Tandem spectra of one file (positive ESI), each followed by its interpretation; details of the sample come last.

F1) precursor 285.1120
121.0645 44 C8H9O+
161.0594 26 C10H9O2+
166.0856 34
167.0700 24 C9H11O3+
191.0707 25 C11H11O3+ loss of C6H6O
193.0862 24 C11H13O3+ loss of C6H4O
196.0731 22 C10H12O4+•
225.0907 42 C15H13O2+ loss of C2H4O2
253.0855 100 C16H13O3+ loss of CH4O
285.1117 29 C17H17O4+ (precursor)
Assignment: The ion is C17H17O4+. (p = 1.00). Retention 460 s.

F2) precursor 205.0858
57.0699 13 C4H9+
87.0438 9 C4H7O2+
96.9609 9
117.0697 9 C9H9+ loss of C3H4O3
128.9507 9
145.0643 26 C10H9O+ loss of C2H4O2
145.9291 19
149.0231 100 C8H5O3+ loss of C4H8
151.0753 9 C9H11O2+ loss of C3H2O
163.9397 16
Assignment: The ion is C12H13O3+. (p = 0.98). Retention 461 s.
Possible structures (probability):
- 0.10 Monobutyl phthalate, CCCCOC(=O)c1ccccc1C(=O)O as [M+H-H2O]+
- 0.10 7-phenyl-6,8-dioxabicyclo[3.2.1]oct-2-en-4-ol, OC1C=CC2OC1OC2c1ccccc1 as [M+H]+
- 0.04 Diethyl phthalate, CCOC(=O)c1ccccc1C(=O)OCC as [M+H-H2O]+
- 0.76 none of these

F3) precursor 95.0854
67.0543 77 C5H7+ loss of C2H4
68.0494 9
95.0854 100 C7H11+ (precursor)
Assignment: The ion is C7H11+. Possibly formed in the source. (p = 1.00). Retention 462 s.

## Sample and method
The study covers: Bacteria, Fungi
Mass spectrometer: Q Exactive Plus
Method: reverse phase LC-MS/MS, Q Exactive Plus
Material: wood shavings extract
Title: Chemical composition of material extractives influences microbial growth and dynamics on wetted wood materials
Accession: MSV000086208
